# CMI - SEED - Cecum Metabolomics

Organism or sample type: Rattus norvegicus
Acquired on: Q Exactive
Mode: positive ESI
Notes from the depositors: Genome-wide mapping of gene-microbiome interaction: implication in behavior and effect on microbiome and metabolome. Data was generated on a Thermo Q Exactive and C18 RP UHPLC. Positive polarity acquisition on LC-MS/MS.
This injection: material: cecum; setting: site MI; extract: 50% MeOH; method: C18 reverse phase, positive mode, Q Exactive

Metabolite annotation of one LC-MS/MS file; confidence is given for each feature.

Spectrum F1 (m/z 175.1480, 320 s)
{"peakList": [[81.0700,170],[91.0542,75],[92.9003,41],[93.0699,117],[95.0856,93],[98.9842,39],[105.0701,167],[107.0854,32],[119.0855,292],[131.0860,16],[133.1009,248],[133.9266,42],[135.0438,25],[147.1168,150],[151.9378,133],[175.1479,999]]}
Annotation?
The ion is C13H19+.
Assigned peaks: 81.0700: C6H9+ loss of C7H10 | 91.0542: C7H7+ loss of C6H12 | 93.0699: C7H9+ loss of C6H10 | 95.0856: C7H11+ loss of C6H8 | 105.0701: C8H9+ loss of C5H10 | 107.0854: C8H11+ loss of C5H8 | 119.0855: C9H11+ loss of C4H8 | 131.0860: C10H11+ loss of C3H8 | 133.1009: C10H13+ loss of C3H6 | 147.1168: C11H15+ loss of C2H4 | 175.1479: C13H19+ precursor

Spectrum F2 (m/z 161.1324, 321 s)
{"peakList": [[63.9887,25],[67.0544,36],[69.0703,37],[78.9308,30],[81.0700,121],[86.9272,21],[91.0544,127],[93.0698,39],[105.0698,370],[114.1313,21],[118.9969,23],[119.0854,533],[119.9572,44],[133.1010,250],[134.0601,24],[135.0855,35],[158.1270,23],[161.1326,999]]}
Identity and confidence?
The ion is C12H17+.
Assigned peaks: 67.0544: C5H7+ loss of C7H10 | 69.0703: C5H9+ loss of C7H8 | 81.0700: C6H9+ loss of C6H8 | 91.0544: C7H7+ loss of C5H10 | 93.0698: C7H9+ loss of C5H8 | 105.0698: C8H9+ loss of C4H8 | 119.0854: C9H11+ loss of C3H6 | 133.1010: C10H13+ loss of C2H4 | 161.1326: C12H17+ precursor

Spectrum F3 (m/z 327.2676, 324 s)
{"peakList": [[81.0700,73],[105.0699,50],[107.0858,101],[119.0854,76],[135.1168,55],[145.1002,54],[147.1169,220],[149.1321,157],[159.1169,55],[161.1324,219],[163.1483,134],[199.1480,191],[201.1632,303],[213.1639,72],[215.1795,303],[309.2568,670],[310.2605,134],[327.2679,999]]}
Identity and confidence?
The ion is C23H35O+. Class: Steroids and steroid derivatives.
Possible structures for C23H34O [M+H]+ (probability): C=C1C=CCC23CCC4C(CCC5CC(O)CCC54C)C2CCC13 (0.07) | C#CC(C)C1CCC2C3CC=C4CC(O)CCC4(C)C3CCC12C (0.06) | CC1CC(O)CC2CCC3=C4CCC5CCCCC5C4=CCC3C12 (0.03) | something else (0.84)
Assigned peaks: 81.0700: C6H9+ | 105.0699: C8H9+ | 107.0858: C8H11+ | 119.0854: C9H11+ | 135.1168: C10H15+ | 145.1002: C11H13+ | 147.1169: C11H15+ | 149.1321: C11H17+ | 159.1169: C12H15+ | 161.1324: C12H17+ | 163.1483: C12H19+ | 199.1480: C15H19+ | 201.1632: C15H21+ | 213.1639: C16H21+ | 215.1795: C16H23+ | 309.2568: C23H33+ loss of H2O | 327.2679: C23H35O+ precursor

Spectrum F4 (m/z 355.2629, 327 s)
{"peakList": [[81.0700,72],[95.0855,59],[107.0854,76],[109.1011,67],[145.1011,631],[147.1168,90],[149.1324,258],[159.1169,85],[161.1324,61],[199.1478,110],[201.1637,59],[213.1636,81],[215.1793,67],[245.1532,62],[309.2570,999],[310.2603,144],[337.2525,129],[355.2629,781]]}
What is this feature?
The ion is C24H35O2+. Class: Steroids and steroid derivatives.
Assigned peaks: 81.0700: C6H9+ | 95.0855: C7H11+ | 107.0854: C8H11+ | 109.1011: C8H13+ | 145.1011: C11H13+ | 147.1168: C11H15+ | 149.1324: C11H17+ | 159.1169: C12H15+ | 161.1324: C12H17+ | 199.1478: C15H19+ | 201.1637: C15H21+ | 213.1636: C16H21+ | 215.1793: C16H23+ | 245.1532: C16H21O2+ | 309.2570: C23H33+ loss of CH2O2 | 337.2525: C24H33O+ loss of H2O | 355.2629: C24H35O2+ precursor

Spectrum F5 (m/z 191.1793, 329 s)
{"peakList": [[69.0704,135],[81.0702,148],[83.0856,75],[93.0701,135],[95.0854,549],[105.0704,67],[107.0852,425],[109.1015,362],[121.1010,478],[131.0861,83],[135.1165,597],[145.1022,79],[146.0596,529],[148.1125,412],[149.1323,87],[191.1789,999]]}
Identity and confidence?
The ion is C14H23+.
Assigned peaks: 69.0704: C5H9+ | 81.0702: C6H9+ | 83.0856: C6H11+ | 93.0701: C7H9+ loss of C7H14 | 95.0854: C7H11+ loss of C7H12 | 105.0704: C8H9+ loss of C6H14 | 107.0852: C8H11+ loss of C6H12 | 109.1015: C8H13+ loss of C6H10 | 121.1010: C9H13+ loss of C5H10 | 135.1165: C10H15+ loss of C4H8 | 149.1323: C11H17+ loss of C3H6 | 191.1789: C14H23+ precursor

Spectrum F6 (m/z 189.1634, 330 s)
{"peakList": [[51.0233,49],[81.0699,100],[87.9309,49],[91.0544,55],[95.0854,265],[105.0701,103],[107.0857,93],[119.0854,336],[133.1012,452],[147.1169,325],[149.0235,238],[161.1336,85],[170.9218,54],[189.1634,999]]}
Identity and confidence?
The ion is C14H21+.
Assigned peaks: 51.0233: C4H3+ | 81.0699: C6H9+ | 91.0544: C7H7+ loss of C7H14 | 95.0854: C7H11+ loss of C7H10 | 105.0701: C8H9+ loss of C6H12 | 107.0857: C8H11+ loss of C6H10 | 119.0854: C9H11+ loss of C5H10 | 133.1012: C10H13+ loss of C4H8 | 147.1169: C11H15+ loss of C3H6 | 189.1634: C14H21+ precursor

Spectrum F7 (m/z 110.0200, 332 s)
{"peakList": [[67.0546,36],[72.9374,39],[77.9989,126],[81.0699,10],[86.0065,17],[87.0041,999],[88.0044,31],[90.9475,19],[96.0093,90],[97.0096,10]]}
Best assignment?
No confident match or formula.

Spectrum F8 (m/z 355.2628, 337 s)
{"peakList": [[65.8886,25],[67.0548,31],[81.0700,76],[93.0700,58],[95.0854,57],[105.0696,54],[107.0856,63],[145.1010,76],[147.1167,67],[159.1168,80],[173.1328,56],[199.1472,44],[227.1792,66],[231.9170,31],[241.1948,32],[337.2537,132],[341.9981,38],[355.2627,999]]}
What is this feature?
The ion is C24H35O2+. Class: Steroids and steroid derivatives.
Assigned peaks: 67.0548: C5H7+ | 81.0700: C6H9+ | 93.0700: C7H9+ | 95.0854: C7H11+ | 105.0696: C8H9+ | 107.0856: C8H11+ | 145.1010: C11H13+ | 147.1167: C11H15+ | 159.1168: C12H15+ | 173.1328: C13H17+ | 199.1472: C15H19+ | 227.1792: C17H23+ | 241.1948: C18H25+ | 337.2537: C24H33O+ loss of H2O | 355.2627: C24H35O2+ precursor

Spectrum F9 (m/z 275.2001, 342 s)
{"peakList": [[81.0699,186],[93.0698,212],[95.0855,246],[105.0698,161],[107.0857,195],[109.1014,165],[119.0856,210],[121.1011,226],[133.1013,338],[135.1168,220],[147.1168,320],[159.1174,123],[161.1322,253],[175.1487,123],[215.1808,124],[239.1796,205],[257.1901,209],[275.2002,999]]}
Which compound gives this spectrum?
The ion is C18H27O2+. Class: Fatty Acyls.
Assigned peaks: 81.0699: C6H9+ | 93.0698: C7H9+ | 95.0855: C7H11+ | 105.0698: C8H9+ | 107.0857: C8H11+ | 109.1014: C8H13+ | 119.0856: C9H11+ | 121.1011: C9H13+ | 133.1013: C10H13+ | 135.1168: C10H15+ | 147.1168: C11H15+ | 159.1174: C12H15+ | 161.1322: C12H17+ | 175.1487: C13H19+ | 239.1796: C18H23+ loss of 2 H2O | 257.1901: C18H25O+ loss of H2O | 275.2002: C18H27O2+ precursor

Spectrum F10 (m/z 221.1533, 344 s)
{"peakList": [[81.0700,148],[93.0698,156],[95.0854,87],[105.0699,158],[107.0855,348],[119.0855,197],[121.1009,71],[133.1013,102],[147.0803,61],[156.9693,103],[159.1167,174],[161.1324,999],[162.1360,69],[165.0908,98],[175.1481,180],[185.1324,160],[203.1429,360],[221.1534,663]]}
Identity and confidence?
The ion is C14H21O2+.
Assigned peaks: 81.0700: C6H9+ | 93.0698: C7H9+ | 95.0854: C7H11+ | 105.0699: C8H9+ | 107.0855: C8H11+ | 119.0855: C9H11+ | 121.1009: C9H13+ | 133.1013: C10H13+ loss of C4H8O2 | 147.0803: C10H11O+ loss of C4H10O | 159.1167: C12H15+ loss of C2H6O2 | 161.1324: C12H17+ loss of C2H4O2 | 165.0908: C10H13O2+ loss of C4H8 | 175.1481: C13H19+ loss of CH2O2 | 185.1324: C14H17+ loss of 2 H2O | 203.1429: C14H19O+ loss of H2O | 221.1534: C14H21O2+ precursor

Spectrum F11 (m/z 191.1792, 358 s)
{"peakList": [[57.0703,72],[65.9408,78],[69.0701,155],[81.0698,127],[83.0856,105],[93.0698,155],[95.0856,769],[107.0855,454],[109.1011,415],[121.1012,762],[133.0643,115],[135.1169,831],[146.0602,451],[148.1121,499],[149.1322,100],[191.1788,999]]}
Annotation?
The ion is C14H23+.
Assigned peaks: 57.0703: C4H9+ | 69.0701: C5H9+ | 81.0698: C6H9+ | 83.0856: C6H11+ | 93.0698: C7H9+ loss of C7H14 | 95.0856: C7H11+ loss of C7H12 | 107.0855: C8H11+ loss of C6H12 | 109.1011: C8H13+ loss of C6H10 | 121.1012: C9H13+ loss of C5H10 | 135.1169: C10H15+ loss of C4H8 | 149.1322: C11H17+ loss of C3H6 | 191.1788: C14H23+ precursor

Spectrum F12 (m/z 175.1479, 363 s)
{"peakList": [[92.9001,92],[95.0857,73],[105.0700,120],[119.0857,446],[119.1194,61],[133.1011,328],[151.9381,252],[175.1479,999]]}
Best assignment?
The ion is C13H19+.
Assigned peaks: 95.0857: C7H11+ loss of C6H8 | 105.0700: C8H9+ loss of C5H10 | 119.0857: C9H11+ loss of C4H8 | 133.1011: C10H13+ loss of C3H6 | 175.1479: C13H19+ precursor

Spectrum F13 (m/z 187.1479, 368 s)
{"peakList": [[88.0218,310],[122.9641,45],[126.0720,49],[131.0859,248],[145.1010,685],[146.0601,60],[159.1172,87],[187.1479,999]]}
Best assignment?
The ion is C14H19+.
Assigned peaks: 131.0859: C10H11+ loss of C4H8 | 145.1010: C11H13+ loss of C3H6 | 159.1172: C12H15+ loss of C2H4 | 187.1479: C14H19+ precursor

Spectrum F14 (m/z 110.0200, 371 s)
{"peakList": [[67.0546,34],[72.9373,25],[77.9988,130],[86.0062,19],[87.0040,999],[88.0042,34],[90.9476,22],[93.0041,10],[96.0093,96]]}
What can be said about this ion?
Not annotated.

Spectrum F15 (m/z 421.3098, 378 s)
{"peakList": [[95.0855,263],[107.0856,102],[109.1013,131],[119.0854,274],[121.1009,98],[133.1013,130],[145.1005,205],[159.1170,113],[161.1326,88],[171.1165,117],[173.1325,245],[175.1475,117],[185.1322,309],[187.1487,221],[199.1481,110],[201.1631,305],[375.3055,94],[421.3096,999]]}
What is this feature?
The ion is C29H41O2+.
Assigned peaks: 95.0855: C7H11+ | 107.0856: C8H11+ | 109.1013: C8H13+ | 119.0854: C9H11+ | 121.1009: C9H13+ | 133.1013: C10H13+ | 145.1005: C11H13+ | 159.1170: C12H15+ | 161.1326: C12H17+ | 171.1165: C13H15+ | 173.1325: C13H17+ | 175.1475: C13H19+ | 185.1322: C14H17+ | 187.1487: C14H19+ | 199.1481: C15H19+ | 201.1631: C15H21+ | 375.3055: C28H39+ loss of CH2O2 | 421.3096: C29H41O2+ precursor

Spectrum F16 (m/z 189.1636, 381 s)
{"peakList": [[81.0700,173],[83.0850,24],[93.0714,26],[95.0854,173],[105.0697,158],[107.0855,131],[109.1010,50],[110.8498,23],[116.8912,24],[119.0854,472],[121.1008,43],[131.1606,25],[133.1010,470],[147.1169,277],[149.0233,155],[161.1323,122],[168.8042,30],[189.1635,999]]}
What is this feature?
The ion is C14H21+.
Assigned peaks: 81.0700: C6H9+ | 83.0850: C6H11+ | 95.0854: C7H11+ loss of C7H10 | 105.0697: C8H9+ loss of C6H12 | 107.0855: C8H11+ loss of C6H10 | 109.1010: C8H13+ loss of C6H8 | 119.0854: C9H11+ loss of C5H10 | 121.1008: C9H13+ loss of C5H8 | 133.1010: C10H13+ loss of C4H8 | 147.1169: C11H15+ loss of C3H6 | 161.1323: C12H17+ loss of C2H4 | 189.1635: C14H21+ precursor

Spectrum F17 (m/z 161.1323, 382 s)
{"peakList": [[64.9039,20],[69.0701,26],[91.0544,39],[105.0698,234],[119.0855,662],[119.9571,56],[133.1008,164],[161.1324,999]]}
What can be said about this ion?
The ion is C12H17+.
Assigned peaks: 91.0544: C7H7+ loss of C5H10 | 105.0698: C8H9+ loss of C4H8 | 119.0855: C9H11+ loss of C3H6 | 133.1008: C10H13+ loss of C2H4 | 161.1324: C12H17+ precursor

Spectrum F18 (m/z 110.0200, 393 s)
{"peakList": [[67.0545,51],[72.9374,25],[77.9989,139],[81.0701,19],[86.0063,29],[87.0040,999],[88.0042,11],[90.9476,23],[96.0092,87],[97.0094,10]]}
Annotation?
No confident match or formula.

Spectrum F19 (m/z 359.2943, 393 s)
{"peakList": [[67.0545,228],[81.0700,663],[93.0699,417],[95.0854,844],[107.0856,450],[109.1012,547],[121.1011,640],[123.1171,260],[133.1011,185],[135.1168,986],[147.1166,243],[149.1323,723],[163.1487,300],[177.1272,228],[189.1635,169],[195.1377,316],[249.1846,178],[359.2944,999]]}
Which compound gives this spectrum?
Lithocholic acid, C24H40O3, [M+H-H2O]+, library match (level 2). SMILES C1C(O)CCC2(C)C1CCC1C2CCC2(C)C(C(C)CCC(=O)O)CCC12.
Assigned peaks: 67.0545: C5H7+ | 81.0700: C6H9+ | 93.0699: C7H9+ | 95.0854: C7H11+ | 107.0856: C8H11+ | 109.1012: C8H13+ | 121.1011: C9H13+ | 123.1171: C9H15+ | 133.1011: C10H13+ | 135.1168: C10H15+ | 147.1166: C11H15+ | 149.1323: C11H17+ | 163.1487: C12H19+ | 177.1272: C12H17O+ | 189.1635: C14H21+ | 195.1377: C12H19O2+ | 249.1846: C16H25O2+ | 359.2944: C24H39O2+ precursor

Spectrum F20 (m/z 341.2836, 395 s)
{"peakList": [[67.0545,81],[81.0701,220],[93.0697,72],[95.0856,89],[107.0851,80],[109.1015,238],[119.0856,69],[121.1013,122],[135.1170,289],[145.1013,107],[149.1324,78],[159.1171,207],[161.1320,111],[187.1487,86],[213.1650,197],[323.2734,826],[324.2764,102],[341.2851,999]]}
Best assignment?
The ion is C24H37O+. Class: Steroids and steroid derivatives.
Assigned peaks: 67.0545: C5H7+ | 81.0701: C6H9+ | 93.0697: C7H9+ | 95.0856: C7H11+ | 107.0851: C8H11+ | 109.1015: C8H13+ | 119.0856: C9H11+ | 121.1013: C9H13+ | 135.1170: C10H15+ | 145.1013: C11H13+ | 149.1324: C11H17+ | 159.1171: C12H15+ | 161.1320: C12H17+ | 187.1487: C14H19+ | 323.2734: C24H35+ loss of H2O | 341.2851: C24H37O+ precursor

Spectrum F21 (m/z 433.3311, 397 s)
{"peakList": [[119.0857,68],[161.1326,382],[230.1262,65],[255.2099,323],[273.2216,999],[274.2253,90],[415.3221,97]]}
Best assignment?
The ion is C27H45O4+.
Assigned peaks: 119.0857: C9H11+ | 161.1326: C12H17+ | 255.2099: C19H27+ | 273.2216: C19H29O+ | 415.3221: C27H43O3+ loss of H2O

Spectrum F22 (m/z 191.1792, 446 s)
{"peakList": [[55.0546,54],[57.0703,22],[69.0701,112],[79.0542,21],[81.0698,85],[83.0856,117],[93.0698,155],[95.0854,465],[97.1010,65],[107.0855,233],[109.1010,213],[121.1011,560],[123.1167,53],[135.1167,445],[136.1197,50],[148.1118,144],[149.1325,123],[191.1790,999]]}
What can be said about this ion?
The ion is C14H23+.
Assigned peaks: 55.0546: C4H7+ | 69.0701: C5H9+ | 81.0698: C6H9+ | 83.0856: C6H11+ | 93.0698: C7H9+ loss of C7H14 | 95.0854: C7H11+ loss of C7H12 | 97.1010: C7H13+ loss of C7H10 | 107.0855: C8H11+ loss of C6H12 | 109.1010: C8H13+ loss of C6H10 | 121.1011: C9H13+ loss of C5H10 | 123.1167: C9H15+ loss of C5H8 | 135.1167: C10H15+ loss of C4H8 | 149.1325: C11H17+ loss of C3H6 | 191.1790: C14H23+ precursor

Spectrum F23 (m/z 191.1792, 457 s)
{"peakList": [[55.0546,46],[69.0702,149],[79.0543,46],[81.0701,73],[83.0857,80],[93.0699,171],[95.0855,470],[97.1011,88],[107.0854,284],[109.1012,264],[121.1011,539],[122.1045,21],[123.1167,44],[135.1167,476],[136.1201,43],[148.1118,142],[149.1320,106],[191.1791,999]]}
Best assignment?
The ion is C14H23+.
Assigned peaks: 55.0546: C4H7+ | 69.0702: C5H9+ | 79.0543: C6H7+ | 81.0701: C6H9+ | 83.0857: C6H11+ | 93.0699: C7H9+ loss of C7H14 | 95.0855: C7H11+ loss of C7H12 | 97.1011: C7H13+ loss of C7H10 | 107.0854: C8H11+ loss of C6H12 | 109.1012: C8H13+ loss of C6H10 | 121.1011: C9H13+ loss of C5H10 | 123.1167: C9H15+ loss of C5H8 | 135.1167: C10H15+ loss of C4H8 | 149.1320: C11H17+ loss of C3H6 | 191.1791: C14H23+ precursor

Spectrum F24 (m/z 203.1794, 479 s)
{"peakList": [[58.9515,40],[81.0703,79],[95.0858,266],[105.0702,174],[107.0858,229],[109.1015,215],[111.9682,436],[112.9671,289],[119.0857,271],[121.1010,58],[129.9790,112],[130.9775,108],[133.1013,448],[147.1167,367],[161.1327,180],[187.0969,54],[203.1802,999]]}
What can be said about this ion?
The ion is C15H23+.
Assigned peaks: 81.0703: C6H9+ | 95.0858: C7H11+ | 105.0702: C8H9+ loss of C7H14 | 107.0858: C8H11+ loss of C7H12 | 109.1015: C8H13+ loss of C7H10 | 119.0857: C9H11+ loss of C6H12 | 121.1010: C9H13+ loss of C6H10 | 133.1013: C10H13+ loss of C5H10 | 147.1167: C11H15+ loss of C4H8 | 161.1327: C12H17+ loss of C3H6 | 203.1802: C15H23+ precursor

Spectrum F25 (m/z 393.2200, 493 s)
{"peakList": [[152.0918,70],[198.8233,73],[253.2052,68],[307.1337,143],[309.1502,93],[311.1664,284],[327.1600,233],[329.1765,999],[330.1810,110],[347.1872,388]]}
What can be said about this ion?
Unknown.

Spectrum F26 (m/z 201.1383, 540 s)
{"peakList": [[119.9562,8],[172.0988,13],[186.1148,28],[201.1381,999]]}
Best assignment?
Ion C13H17N2+, likely [M+H]+ of C13H16N2; structure open.
Possible structures for C13H16N2 [M+H]+ (probability): 6-ethyl-1-propan-2-yl-2,7-naphthyridine, CCc1cc2ccnc(C(C)C)c2cn1 (0.08) | N-methyl-6-propylquinolin-4-amine, CCCc1ccc2nccc(NC)c2c1 (0.06) | 3-ethyl-2,4-dimethyl-5-(1H-pyrrol-2-ylmethylidene)pyrrole, CCC1=C(C)C(=Cc2ccc[nH]2)N=C1C (0.03) | something else (0.83)
Assigned peaks: 172.0988: C11H12N2+• | 186.1148: C12H14N2+• | 201.1381: C13H17N2+ precursor

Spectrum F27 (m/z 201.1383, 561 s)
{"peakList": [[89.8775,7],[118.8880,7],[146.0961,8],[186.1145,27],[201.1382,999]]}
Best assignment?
Ion C13H17N2+, likely [M+H]+ of C13H16N2; structure open.
Assigned peaks: 146.0961: C10H12N+ loss of C3H5N | 186.1145: C12H14N2+• | 201.1382: C13H17N2+ precursor

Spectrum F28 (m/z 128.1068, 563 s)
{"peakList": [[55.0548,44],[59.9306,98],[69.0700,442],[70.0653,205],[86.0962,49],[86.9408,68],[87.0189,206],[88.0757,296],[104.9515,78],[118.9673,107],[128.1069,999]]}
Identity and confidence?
The ion is C7H14NO+.
Possible structures for C7H13NO [M+H]+ (probability): 1-acetylpiperidine, CC(=O)N1CCCCC1 (0.13) | something else (0.87)
Assigned peaks: 55.0548: C4H7+ loss of C3H7NO | 69.0700: C5H9+ loss of C2H5NO | 70.0653: C4H8N+ loss of C3H6O | 86.0962: C5H12N+ loss of C2H2O | 88.0757: C4H10NO+ loss of C3H4 | 128.1069: C7H14NO+ precursor

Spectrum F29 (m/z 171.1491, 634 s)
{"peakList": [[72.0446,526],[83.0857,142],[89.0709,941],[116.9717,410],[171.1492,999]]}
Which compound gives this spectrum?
Ion C9H19N2O+, likely [M+H]+ of C9H18N2O; structure open.
Possible structures for C9H18N2O [M+H]+ (probability): 3-Cyclohexyl-1,1-dimethylurea, CN(C)C(=O)NC1CCCCC1 (0.31) | something else (0.69)
Assigned peaks: 72.0446: C3H6NO+ loss of C6H13N | 83.0857: C6H11+ loss of C3H8N2O | 89.0709: C3H9N2O+ loss of C6H10 | 171.1492: C9H19N2O+ precursor
